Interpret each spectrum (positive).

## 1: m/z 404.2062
69.035:5 93.071:5[C7H9+] 105.071:50[C8H9+] 111.045:2 119.050:2 121.065:36[C8H9O+] 129.055:6[C6H9O3+] 147.066:8[C6H11O4+] 267.124:20[C14H19O5+] 281.103:4[C14H17O6+] 369.172:4[C22H25O5+ loss of H2O + NH3] 387.181:100[C22H27O6+ loss of NH3] 404.208:29[C22H30NO6+ precursor]
Best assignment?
Likely formula C22H26O6 ([M+NH4]+, ion C22H30NO6+). tR 0.6 min.
Possible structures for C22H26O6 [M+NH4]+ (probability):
- 0.47 Cc1ccc(C2OC3COC(c4ccc(C)cc4)OC3C(C(O)CO)O2)cc1
- 0.06 Cc1cccc(C2OC3COC(c4cccc(C)c4)OC3C(C(O)CO)O2)c1
- 0.05 Cc1ccccc1C1OC2COC(c3ccccc3C)OC2C(C(O)CO)O1
- 0.04 Cc1ccc(C2OCC(C3OC(c4ccc(C)cc4)OC3C(O)CO)O2)cc1
- 0.38 not listed

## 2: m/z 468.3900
89.058:5 133.084:8 177.108:9 283.173:28[C12H27O7+] 283.191:14 408.262:8 427.113:1 451.361:37[C24H51O7+ loss of NH3] 468.392:100[C24H54NO7+ precursor]
What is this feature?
Likely formula C24H50O7 ([M+NH4]+, ion C24H54NO7+). tR 1.7 min.
Possible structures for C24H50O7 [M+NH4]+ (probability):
- 0.45 Hexaethylene glycol monododecyl ether, CCCCCCCCCCCCOCCOCCOCCOCCOCCOCCO
- 0.04 CCCCCCCCCCC(C)OCCOCCOCCOCCOCCOCCO (in silico)
- 0.03 CCCCCCCC(CCCC)OCCOCCOCCOCCOCCOCCO
- 0.48 not listed

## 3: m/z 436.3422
71.087:3[C5H11+] 113.133:3[C8H17+] 149.023:63[C8H5O3+] 167.034:11[C8H7O4+] 261.145:3 271.979:2 279.161:8[C16H23O4+] 391.285:66[C24H39O4+ loss of C2H7N] 419.315:1 436.342:100[C26H46NO4+ precursor]
What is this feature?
Likely formula C26H42O4 ([M+NH4]+, ion C26H46NO4+). tR 3.6 min.

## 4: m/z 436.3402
113.133:7[C8H17+] 149.024:96[C8H5O3+] 167.035:16[C8H7O4+] 279.158:27[C16H23O4+] 391.285:100[C24H39O4+ loss of C2H7N]
Best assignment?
Likely formula C26H42O4 ([M+NH4]+, ion C26H46NO4+). tR 6.6 min.

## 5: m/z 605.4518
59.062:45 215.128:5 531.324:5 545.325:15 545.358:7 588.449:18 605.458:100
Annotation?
No annotation. tR 6.8 min.

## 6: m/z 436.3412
71.089:3 149.022:52[C8H5O3+] 165.070:2 167.034:8[C8H7O4+] 213.930:2 250.122:2 261.144:4 271.966:2 279.149:3 375.997:1 391.261:3 391.283:62[C24H39O4+ loss of C2H7N] 419.319:2 436.341:100[C26H46NO4+ precursor]
What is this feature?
Likely formula C26H42O4 ([M+NH4]+, ion C26H46NO4+). tR 6.9 min.

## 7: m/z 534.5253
252.269:10[C17H34N+] 264.269:93[C18H34N+] 270.280:2 282.280:16[C18H36NO+] 504.516:4[C34H66NO+ loss of CH2O] 516.514:14[C35H66NO+ loss of H2O] 534.525:100[C35H68NO2+ precursor]
What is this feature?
Composition C35H68NO2+; not identified further. tR 7.0 min.

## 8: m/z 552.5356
252.269:16[C17H34N+] 264.268:99[C18H34N+] 270.279:4 282.280:23[C18H36NO+] 504.515:6[C34H66NO+ loss of CH4O2] 516.514:22[C35H66NO+ loss of 2 H2O] 534.524:100[C35H68NO2+ loss of H2O] 552.535:27[C35H70NO3+ precursor]
Annotation?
Lipid: Cer 18:1;O2/17:0 (C35H69NO3, [M+H]+). tR 7.0 min.

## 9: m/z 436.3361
88.113:6 149.023:60[C8H5O3+] 167.037:9 213.933:7 263.057:4 271.975:14 279.160:7[C16H23O4+] 293.166:3 297.912:6 315.966:3 357.947:5 375.987:3 391.285:52[C24H39O4+ loss of C2H7N] 436.342:100[C26H46NO4+ precursor]
Annotation?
Likely formula C26H42O4 ([M+NH4]+, ion C26H46NO4+). Class: Benzene and substituted derivatives. tR 13.5 min.

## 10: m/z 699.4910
120.966:1 429.238:1 579.534:22[C35H72NaO4+] 601.516:27[C37H70NaO4+ loss of H3PO4] 699.493:100[C37H73NaO8P+ precursor]
What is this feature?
Likely formula C37H73O8P ([M+Na]+, ion C37H73NaO8P+). tR 15.0 min.

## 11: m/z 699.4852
120.967:1 447.243:1 579.535:20[C35H72NaO4+] 601.518:25[C37H70NaO4+ loss of H3PO4] 697.266:1 699.493:100[C37H73NaO8P+ precursor]
Which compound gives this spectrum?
Likely formula C37H73O8P ([M+Na]+, ion C37H73NaO8P+). tR 15.8 min.

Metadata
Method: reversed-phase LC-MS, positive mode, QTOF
Run type: standard
Material: lipid standards
Title: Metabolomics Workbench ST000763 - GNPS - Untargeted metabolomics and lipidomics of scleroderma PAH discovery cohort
